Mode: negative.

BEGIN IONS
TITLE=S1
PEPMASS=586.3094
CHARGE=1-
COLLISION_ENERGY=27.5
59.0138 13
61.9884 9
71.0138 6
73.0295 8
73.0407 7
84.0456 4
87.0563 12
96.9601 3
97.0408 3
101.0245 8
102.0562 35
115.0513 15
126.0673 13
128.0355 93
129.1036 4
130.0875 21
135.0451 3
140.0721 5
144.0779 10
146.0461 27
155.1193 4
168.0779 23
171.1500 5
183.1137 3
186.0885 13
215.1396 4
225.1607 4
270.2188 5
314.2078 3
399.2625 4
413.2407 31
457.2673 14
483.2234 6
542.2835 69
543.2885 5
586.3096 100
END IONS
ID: The ion is C26H44N5O10-.
Peak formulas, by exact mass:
  59.0138 C2H3O2-
  71.0138 C3H3O2-
  73.0295 C3H5O2-
  73.0407 C2H5N2O-
  84.0456 C4H6NO-
  87.0563 C3H7N2O-
  101.0245 C4H5O3-
  102.0562 C4H8NO2-
  115.0513 C4H7N2O2-
  126.0673 C5H8N3O-
  128.0355 C5H6NO3-
  129.1036 C6H13N2O-
  130.0875 C6H12NO2-
  140.0721 C7H10NO2-
  144.0779 C5H10N3O2-
  146.0461 C5H8NO4-
  155.1193 C8H15N2O-
  168.0779 C7H10N3O2-
  171.1500 C9H19N2O-
  186.0885 C7H12N3O3-
  225.1607 C12H21N2O2-
  270.2188 C14H28N3O2-
  399.2625 C19H35N4O5-
  457.2673 C21H37N4O7-
  542.2835 C24H40N5O9-
  586.3096 C26H44N5O10- precursor

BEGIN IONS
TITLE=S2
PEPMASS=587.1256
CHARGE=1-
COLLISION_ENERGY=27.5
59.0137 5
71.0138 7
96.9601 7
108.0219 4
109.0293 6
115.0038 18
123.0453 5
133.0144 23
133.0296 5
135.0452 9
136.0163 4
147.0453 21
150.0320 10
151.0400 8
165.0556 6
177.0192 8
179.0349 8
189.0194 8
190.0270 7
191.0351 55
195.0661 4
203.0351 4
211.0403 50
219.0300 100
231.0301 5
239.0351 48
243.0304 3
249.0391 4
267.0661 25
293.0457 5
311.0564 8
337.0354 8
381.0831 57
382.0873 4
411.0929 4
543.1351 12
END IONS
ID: Best ion formula, uncertain: C24H27O17-.
Peak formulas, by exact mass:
  59.0137 C2H3O2-
  71.0138 C3H3O2-
  109.0293 C6H5O2-
  115.0038 C4H3O4-
  123.0453 C7H7O2-
  133.0144 C4H5O5-
  133.0296 C8H5O2-
  135.0452 C8H7O2-
  147.0453 C9H7O2-
  151.0400 C8H7O3-
  165.0556 C9H9O3-
  177.0192 C9H5O4-
  179.0349 C9H7O4-
  191.0351 C10H7O4-
  203.0351 C11H7O4-
  211.0403 C13H7O3-
  219.0300 C11H7O5-
  231.0301 C12H7O5-
  267.0661 C16H11O4-
  293.0457 C17H9O5-
  311.0564 C17H11O6-
  381.0831 C17H17O10-
  411.0929 C18H19O11-
  543.1351 C23H27O15-

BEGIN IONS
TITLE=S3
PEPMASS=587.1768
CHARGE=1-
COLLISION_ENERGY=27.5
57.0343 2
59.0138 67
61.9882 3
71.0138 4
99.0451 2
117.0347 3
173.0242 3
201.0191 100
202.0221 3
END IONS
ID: The ion is C29H31O13-.
Peak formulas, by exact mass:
  59.0138 C2H3O2-
  71.0138 C3H3O2-

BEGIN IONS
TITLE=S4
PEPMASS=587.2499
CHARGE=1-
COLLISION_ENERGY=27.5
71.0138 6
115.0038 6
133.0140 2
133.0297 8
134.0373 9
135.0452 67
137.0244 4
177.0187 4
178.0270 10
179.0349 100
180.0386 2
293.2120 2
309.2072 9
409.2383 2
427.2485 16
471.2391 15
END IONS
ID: Best ion formula, uncertain: C31H39O11-.
Peak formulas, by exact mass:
  71.0138 C3H3O2-
  115.0038 C4H3O4-
  133.0297 C8H5O2-
  135.0452 C8H7O2-
  137.0244 C7H5O3-
  179.0349 C9H7O4-
  309.2072 C18H29O4-
  427.2485 C26H35O5-
  471.2391 C27H35O7-

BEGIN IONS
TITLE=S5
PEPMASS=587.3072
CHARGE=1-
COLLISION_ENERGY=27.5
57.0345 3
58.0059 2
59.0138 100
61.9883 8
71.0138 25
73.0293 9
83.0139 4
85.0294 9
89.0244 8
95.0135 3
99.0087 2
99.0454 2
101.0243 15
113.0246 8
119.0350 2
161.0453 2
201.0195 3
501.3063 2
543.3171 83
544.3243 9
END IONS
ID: Level 3: related to the [M-H]- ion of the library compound, C=C1C(OC2OC(CO)C(O)C(O)C2O)CC2C(C)(C)C(O)CCC2(C)C1CCC(C)=CCOC(=O)CC(=O)O, with +H2O (+18.0106 Da). Ion formula C29H47O12-. Most simply water added: a hydrated form, or a less dehydrated ion of the same compound, position undetermined. The scaffold is a hypothesis.
Peak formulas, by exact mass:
  57.0345 C3H5O-
  59.0138 C2H3O2-
  71.0138 C3H3O2-
  73.0293 C3H5O2-
  83.0139 C4H3O2-
  85.0294 C4H5O2-
  89.0244 C3H5O3-
  95.0135 C5H3O2-
  99.0087 C4H3O3-
  101.0243 C4H5O3-
  113.0246 C5H5O3-
  119.0350 C4H7O4-
  161.0453 C6H9O5-
  501.3063 C26H45O9-
  543.3171 C28H47O10-

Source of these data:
Organism listed for the study: Ficus carica
Mass spectrometer: Q Exactive
Dataset: Reference metabolome of Ficus carica, several tissues, redundant spectra removed
